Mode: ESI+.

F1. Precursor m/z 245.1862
79.0620:6|81.0710:14|84.0812:64 <C5H10N+>|85.0862:7|99.0821:8|123.0450:6|129.1028:24 <C6H13N2O+>|130.0862:12 <C6H12NO2+>|147.1119:32 <C6H15N2O2+ loss of C6H10O>|176.0278:7|182.1507:8|225.9276:6|227.1708:6|245.1859:100 <precursor>
Interpretation: C12H25N2O3+; most likely C12H24N2O3 as [M+H]+. No structure assigned. Likely class: Carboxylic acids and derivatives. Estimated probability 0.95. It comes off at 1.4 min.
Chance of each structure for C12H24N2O3 [M+H]+: 0.30 6-amino-2-(hexanoylamino)hexanoic acid, CCCCCC(=O)NC(CCCCN)C(=O)O | 0.11 2-amino-6-(hexanoylamino)hexanoic acid, CCCCCC(=O)NCCCCC(N)C(=O)O | 0.03 6-amino-2-(4-methylpentanoylamino)hexanoic acid, CC(C)CCC(=O)NC(CCCCN)C(=O)O (in silico) | 0.56 none of these

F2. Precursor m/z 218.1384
84.0783:8|100.0396:9 <C4H6NO2+>|109.1015:11 <C8H13+>|126.1262:9|129.1016:9|145.0200:10|145.0594:10|154.0867:13 <C8H12NO2+ loss of C2H8O2>|154.1232:100 <C9H16NO+ loss of CH2O2 + H2O>|155.1295:18|172.1338:99 <C9H18NO2+ loss of CH2O2>|173.1329:10|200.1250:46|218.1365:26 <precursor>
Interpretation: The ion is C10H20NO4+. Likely class: Carboxylic acids and derivatives. Estimated probability 1.00. It comes off at 1.0 min.

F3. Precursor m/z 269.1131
134.0964:36 <C9H12N+>|135.0989:6|155.0778:6|161.1031:24|162.1088:6|178.0876:26|179.1146:15|197.1275:26 <C10H17N2O2+ loss of C2O3>|205.0963:100 <C11H13N2O2+ loss of CH2O2 + H2O>|206.0993:11|223.1061:27 <C11H15N2O3+ loss of CH2O2>|224.1150:13 <C11H16N2O3+•>|225.1171:12|269.1112:75 <precursor>
Interpretation: C12H17N2O5+; most likely C12H16N2O5 as [M+H]+. No structure assigned. Likely class: Carboxylic acids and derivatives. Estimated probability 0.94. It comes off at 1.4 min.
Chance of each structure for C12H16N2O5 [M+H]+: 0.18 NC(CCCCn1c(C=O)ccc1C(=O)O)C(=O)O (in silico) | 0.82 none of these

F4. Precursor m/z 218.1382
100.0351:7|101.0212:5|109.0986:7|119.0826:9|143.0488:6|154.0852:7 <C8H12NO2+ loss of C2H8O2>|154.1218:36 <C9H16NO+ loss of CH2O2 + H2O>|155.1217:9|165.0585:5|172.1319:100 <C9H18NO2+ loss of CH2O2>|198.0358:5|200.0903:10|200.1228:10|218.1374:21 <precursor>
Interpretation: The ion is C10H20NO4+. Likely class: Carboxylic acids and derivatives. Estimated probability 0.99. It comes off at 1.0 min.

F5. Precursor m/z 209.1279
84.9593:3|108.0711:3|118.0743:3|120.0245:5|128.0485:6 <C9H6N+ loss of C2H11NO2>|129.0338:5|137.0694:3|146.0586:13 <C9H8NO+ loss of C2H9NO>|149.1065:47 <C9H13N2+ loss of C2H4O2>|150.1082:4|162.0550:10|185.0039:4|191.1175:21 <C11H15N2O+ loss of H2O>|209.1277:100 <precursor>
Interpretation: The ion is C11H17N2O2+. Estimated probability 0.97. It comes off at 0.7 min.

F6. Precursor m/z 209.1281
120.0265:4|121.0748:5 <C7H9N2+ loss of C4H8O2>|134.0836:2|135.0854:2|146.0594:17 <C9H8NO+ loss of C2H9NO>|149.1071:64 <C9H13N2+ loss of C2H4O2>|150.1126:2|155.0260:2|161.0534:3|162.0518:4|163.1231:3 <C10H15N2+ loss of CH2O2>|186.0151:2|191.1176:23 <C11H15N2O+ loss of H2O>|209.1281:100 <precursor>
Interpretation: The ion is C11H17N2O2+. Estimated probability 0.99. It comes off at 0.7 min.

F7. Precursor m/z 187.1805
85.0655:2 <C5H9O+>|86.0965:14 <C5H12N+>|102.0887:1|103.1233:3 <C5H15N2+ loss of C5H8O>|114.0897:1|170.1528:17 <C10H20NO+ loss of NH3>|171.1564:2|187.1803:100 <precursor>
Interpretation: C10H23N2O+; most likely C10H22N2O as [M+H]+. No structure assigned. Estimated probability 0.99. It comes off at 1.0 min.
Chance of each structure for C10H22N2O [M+H]+: 0.06 C5:0 Cadaverine, CCCCC(=O)NCCCCCN (in silico) | 0.05 N-(5-aminopentyl)-3-methylbutanamide, CC(C)CC(=O)NCCCCCN (in silico) | 0.89 none of these

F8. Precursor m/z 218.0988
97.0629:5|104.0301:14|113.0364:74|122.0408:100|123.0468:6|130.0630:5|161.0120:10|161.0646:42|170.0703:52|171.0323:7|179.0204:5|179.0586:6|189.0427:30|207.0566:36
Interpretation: Unknown. It comes off at 1.7 min.

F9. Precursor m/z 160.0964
83.0836:9|84.0778:10|87.0428:8 <C4H7O2+ loss of C3H7NO>|90.0538:100 <C3H8NO2+ loss of C4H6O>|90.0936:9|106.0391:8|106.0778:8|115.0510:17|125.0937:13|132.0826:9|133.0854:15 <C6H13O3+ loss of HCN>|142.0889:18|154.0151:8|160.0954:24 <precursor>
Interpretation: The ion is C7H14NO3+. Estimated probability 0.99. It comes off at 0.8 min.

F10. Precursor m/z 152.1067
91.0542:83 <C7H7+ loss of C2H7NO>|92.0557:5|105.0669:4|117.0697:60 <C9H9+ loss of H2O + NH3>|118.0719:5|134.0972:6 <C9H12N+ loss of H2O>|152.1067:100 <precursor>
Interpretation: The ion is C9H14NO+. Likely class: Benzene and substituted derivatives. Estimated probability 1.00. It comes off at 0.6 min.

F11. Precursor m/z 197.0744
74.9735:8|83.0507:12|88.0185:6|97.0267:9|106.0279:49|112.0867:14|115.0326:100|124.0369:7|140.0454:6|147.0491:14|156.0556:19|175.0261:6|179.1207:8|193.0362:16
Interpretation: No annotation. It comes off at 0.7 min.

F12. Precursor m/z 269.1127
84.0832:7|91.0524:5|134.0967:27 <C9H12N+>|160.0772:6|161.1071:26 <C10H13N2+>|178.0867:41 <C10H12NO2+ loss of C2H5NO3>|179.0918:9|197.1267:10 <C10H17N2O2+ loss of C2O3>|205.0956:100 <C11H13N2O2+ loss of CH2O2 + H2O>|223.1047:15|250.1436:13|252.0894:6|252.1221:5|269.1153:39 <precursor>
Interpretation: C12H17N2O5+; most likely C12H16N2O5 as [M+H]+. No structure assigned. Likely class: Carboxylic acids and derivatives. Estimated probability 0.94. It comes off at 1.4 min.
Chance of each structure for C12H16N2O5 [M+H]+: 0.18 NC(CCCCn1c(C=O)ccc1C(=O)O)C(=O)O (in silico) | 0.82 none of these

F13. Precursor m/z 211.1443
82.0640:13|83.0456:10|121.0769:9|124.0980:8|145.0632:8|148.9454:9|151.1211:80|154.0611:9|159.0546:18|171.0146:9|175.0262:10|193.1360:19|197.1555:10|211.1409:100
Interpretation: No confident match or formula. It comes off at 1.1 min.

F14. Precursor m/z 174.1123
87.0803:23 <C5H11O+ loss of C3H5NO2>|97.0659:14|101.0607:8|104.0295:7|104.0753:19|105.0729:8|113.0361:16|118.0849:100 <C5H12NO2+ loss of C3H4O>|122.0388:16|128.1069:76 <C7H14NO+ loss of CH2O2>|152.0587:7|156.1008:13 <C8H14NO2+ loss of H2O>|156.1359:9|161.0605:8
Interpretation: C8H16NO3+; most likely C8H15NO3 as [M+H]+. No structure assigned. Likely class: Carboxylic acids and derivatives. Estimated probability 0.91. It comes off at 1.9 min.

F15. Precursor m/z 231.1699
84.0797:35 <C5H10N+>|85.0645:8 <C5H9O+>|86.0949:18|129.1018:51 <C6H13N2O+>|130.0856:22 <C6H12NO2+>|132.1024:7 <C6H14NO2+ loss of C5H9NO>|144.1039:5|147.1123:48 <C6H15N2O2+ loss of C5H8O>|168.1430:16|195.1517:6|213.1587:12 <C11H21N2O2+ loss of H2O>|214.0996:4|214.1440:17 <C11H20NO3+ loss of NH3>|231.1695:100 <precursor>
Interpretation: C11H23N2O3+; most likely C11H22N2O3 as [M+H]+. No structure assigned. Likely class: Carboxylic acids and derivatives. Estimated probability 0.95. It comes off at 0.6 min.
Chance of each structure for C11H22N2O3 [M+H]+: 0.12 6-amino-2-(3-methylbutanoylamino)hexanoic acid, CC(C)CC(=O)NC(CCCCN)C(=O)O | 0.12 Lys-C5:0, CCCCC(=O)NC(CCCCN)C(=O)O (in silico) | 0.03 2-amino-6-(pentanoylamino)hexanoic acid, CCCCC(=O)NCCCCC(N)C(=O)O (in silico) | 0.73 none of these

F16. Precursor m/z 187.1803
85.0615:1|86.0959:23 <C5H12N+>|87.0988:1|98.9742:1|103.1202:2|114.0906:2 <C6H12NO+ loss of C4H11N>|143.0751:1|170.1539:23 <C10H20NO+ loss of NH3>|171.1584:4|181.0376:1|187.1802:100 <precursor>
Interpretation: C10H23N2O+; most likely C10H22N2O as [M+H]+. No structure assigned. Estimated probability 0.98. It comes off at 1.0 min.
Chance of each structure for C10H22N2O [M+H]+: 0.06 C5:0 Cadaverine, CCCCC(=O)NCCCCCN (in silico) | 0.05 N-(5-aminopentyl)-3-methylbutanamide, CC(C)CC(=O)NCCCCCN (in silico) | 0.89 none of these

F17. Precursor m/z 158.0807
100.0378:9|100.0776:10|110.0254:11|112.0393:11 <C5H6NO2+ loss of C2H6O>|112.0754:100 <C6H10NO+ loss of CH2O2>|113.0765:9|116.0702:24 <C5H10NO2+ loss of C2H2O>|116.9878:15|132.0779:17|136.0300:11|137.0410:12|144.0345:10|146.0446:10|158.0808:61 <precursor>
Interpretation: The ion is C7H12NO3+. Estimated probability 1.00. It comes off at 0.6 min.

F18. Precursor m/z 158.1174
84.0818:3|86.0598:10 <C4H8NO+ loss of C4H8O>|87.0668:12|88.0763:3 <C4H10NO+ loss of C4H6O>|90.0548:6 <C3H8NO2+ loss of C5H8>|96.0818:3|98.0963:25 <C6H12N+ loss of C2H4O2>|112.0750:9 <C6H10NO+ loss of C2H6O>|130.0640:4|140.0689:2|140.1059:20 <C8H14NO+ loss of H2O>|140.1406:2|141.0895:2|158.1173:100 <precursor>
Interpretation: C8H16NO2+; most likely C8H15NO2 as [M+H]+. No structure assigned. Estimated probability 0.83. It comes off at 0.8 min.

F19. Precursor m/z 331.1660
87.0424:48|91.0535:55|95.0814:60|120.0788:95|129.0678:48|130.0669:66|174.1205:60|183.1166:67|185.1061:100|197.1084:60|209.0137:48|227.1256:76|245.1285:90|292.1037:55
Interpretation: No confident match or formula. It comes off at 2.0 min.

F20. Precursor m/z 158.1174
86.0607:6 <C4H8NO+ loss of C4H8O>|87.0670:9|88.0751:3 <C4H10NO+ loss of C4H6O>|90.0549:7 <C3H8NO2+ loss of C5H8>|96.0812:2 <C6H10N+ loss of C2H6O2>|98.0951:17 <C6H12N+ loss of C2H4O2>|112.0728:2|114.0916:10 <C6H12NO+ loss of C2H4O>|118.0860:9 <C5H12NO2+ loss of C3H4>|122.0937:2|132.0828:4|140.1071:8 <C8H14NO+ loss of H2O>|142.0823:2|158.1167:100 <precursor>
Interpretation: C8H16NO2+; most likely C8H15NO2 as [M+H]+. No structure assigned. Estimated probability 0.81. It comes off at 0.9 min.
Chance of each structure for C8H15NO2 [M+H]+: 0.30 3-morpholin-4-ylbutan-2-one, CC(=O)C(C)N1CCOCC1 | 0.70 none of these

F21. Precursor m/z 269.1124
93.0567:8|112.0679:9|134.0958:100 <C9H12N+>|135.0994:12|160.0746:11 <C10H10NO+>|161.1065:20 <C10H13N2+>|178.0863:54 <C10H12NO2+ loss of C2H5NO3>|179.0892:12|179.1122:12|197.1236:9|205.0951:79|219.0167:9|223.1096:21|269.1147:13 <precursor>
Interpretation: C12H17N2O5+; most likely C12H16N2O5 as [M+H]+. No structure assigned. Likely class: Carboxylic acids and derivatives. Estimated probability 0.94. It comes off at 1.5 min.
Chance of each structure for C12H16N2O5 [M+H]+: 0.18 NC(CCCCn1c(C=O)ccc1C(=O)O)C(=O)O (in silico) | 0.82 none of these

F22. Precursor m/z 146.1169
83.0849:20 <C6H11+ loss of CH5NO2>|84.0444:18 <C4H6NO+ loss of C3H10O>|84.0897:9|100.0761:6 <C5H10NO+ loss of C2H6O>|100.1117:100 <C6H14N+ loss of CH2O2>|115.0070:5|120.0872:7|128.0499:5|128.1059:5 <C7H14NO+ loss of H2O>|129.1181:6|129.1382:4|134.0251:7|143.0526:7|146.1142:4
Interpretation: The ion is C7H16NO2+. Likely class: Carboxylic acids and derivatives. Estimated probability 1.00. It comes off at 0.6 min.

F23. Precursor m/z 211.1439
88.0761:8 <C4H10NO+>|96.0357:11|101.0426:11|104.0509:12|109.0539:9|122.0796:7|122.1088:9|123.0988:14|149.0101:13|151.1233:89 <C9H15N2+ loss of C2H4O2>|152.1314:13|167.1158:11|193.1359:30|211.1426:100 <precursor>
Interpretation: C11H19N2O2+; most likely C11H18N2O2 as [M+H]+. No structure assigned. Estimated probability 0.90. It comes off at 1.1 min.

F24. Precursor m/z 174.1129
87.0783:9|98.0686:9|104.0680:12|113.0351:7|118.0859:35 <C5H12NO2+ loss of C3H4O>|122.0412:15|124.0401:7|127.1206:7|128.1063:100 <C7H14NO+ loss of CH2O2>|133.1010:10|156.0638:8|156.1031:17|156.1333:8|174.1118:40 <precursor>
Interpretation: C8H16NO3+; most likely C8H15NO3 as [M+H]+. No structure assigned. Estimated probability 0.99. It comes off at 1.8 min.

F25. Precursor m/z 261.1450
84.0444:13 <C4H6NO+>|86.0964:26 <C5H12N+>|130.0498:9 <C5H8NO3+>|132.1021:47 <C6H14NO2+>|133.1059:3|142.0518:2|170.1179:2 <C9H16NO2+ loss of C2H5NO3>|198.1124:22 <C10H16NO3+ loss of CH5NO2>|199.1140:2|215.1426:2|243.1372:2|244.1195:28|245.1198:3|261.1447:100 <precursor>
Interpretation: [M+H]+, C11H20N2O5, CC(C)CC(NC(=O)CCC(N)C(=O)O)C(=O)O, gamma-Glutamylleucine [level 2] Isomers are not excluded. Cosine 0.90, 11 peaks. It comes off at 0.9 min.

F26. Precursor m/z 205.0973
118.0646:8 <C8H8N+ loss of C3H5NO2>|132.0811:4 <C9H10N+ loss of C2H3NO2>|144.0803:5 <C10H10N+ loss of CH3NO2>|146.0599:16 <C9H8NO+ loss of C2H5NO>|159.0914:7 <C10H11N2+ loss of CH2O2>|188.0706:100 <C11H10NO2+ loss of NH3>|189.0733:10|205.0972:7 <precursor>
Interpretation: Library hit: Tryptophan; C11H12N2O2; [M+H]+; NC(Cc1c[nH]c2ccccc12)C(=O)O. Ambiguous: O=C(O)CNCc1c[nH]c2ccccc12 fits too. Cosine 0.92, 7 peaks. It comes off at 0.8 min.

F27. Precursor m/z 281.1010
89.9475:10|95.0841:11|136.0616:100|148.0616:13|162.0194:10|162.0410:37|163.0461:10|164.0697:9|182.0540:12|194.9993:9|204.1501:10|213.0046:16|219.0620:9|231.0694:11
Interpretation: No confident match or formula. It comes off at 0.9 min.

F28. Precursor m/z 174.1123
87.0784:23|104.0350:14 <C3H6NO3+ loss of C5H10>|104.0702:45 <C4H10NO2+ loss of C4H6O>|113.0355:27|114.0280:9|118.0859:88 <C5H12NO2+ loss of C3H4O>|121.0640:10 <C8H9O+ loss of 2 H2O + NH3>|122.0414:30|124.0365:11|128.1069:100 <C7H14NO+ loss of CH2O2>|129.1130:11|156.1053:25|168.1131:11|174.1116:19 <precursor>
Interpretation: C8H16NO3+; most likely C8H15NO3 as [M+H]+. No structure assigned. Estimated probability 0.91. It comes off at 1.8 min.

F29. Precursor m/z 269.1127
82.0648:14 <C5H8N+>|87.0766:11|119.0705:10 <C5H11O3+>|134.0964:91 <C9H12N+>|160.0730:23|161.1070:13 <C10H13N2+>|178.0853:86 <C10H12NO2+ loss of C2H5NO3>|197.1286:25 <C10H17N2O2+ loss of C2O3>|205.0974:100 <C11H13N2O2+ loss of CH2O2 + H2O>|206.0971:14|223.1071:27 <C11H15N2O3+ loss of CH2O2>|225.1286:15|250.1467:12|269.1098:21 <precursor>
Interpretation: C12H17N2O5+; most likely C12H16N2O5 as [M+H]+. No structure assigned. Estimated probability 0.94. It comes off at 1.5 min.
Chance of each structure for C12H16N2O5 [M+H]+: 0.18 NC(CCCCn1c(C=O)ccc1C(=O)O)C(=O)O (in silico) | 0.82 none of these

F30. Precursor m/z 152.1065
91.0542:92 <C7H7+ loss of C2H7NO>|105.0694:5 <C8H9+ loss of CH5NO>|117.0686:52 <C9H9+ loss of H2O + NH3>|134.0963:5 <C9H12N+ loss of H2O>|152.1066:100 <precursor>
Interpretation: The ion is C9H14NO+. Likely class: Benzene and substituted derivatives. Estimated probability 1.00. It comes off at 0.6 min.

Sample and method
Species: Homo sapiens
Acquired on: maXis
Clinical group: healthy
Material: feces
Method: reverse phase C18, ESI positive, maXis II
Extract: methanol-water (1:1)
Dataset: twin study
MassIVE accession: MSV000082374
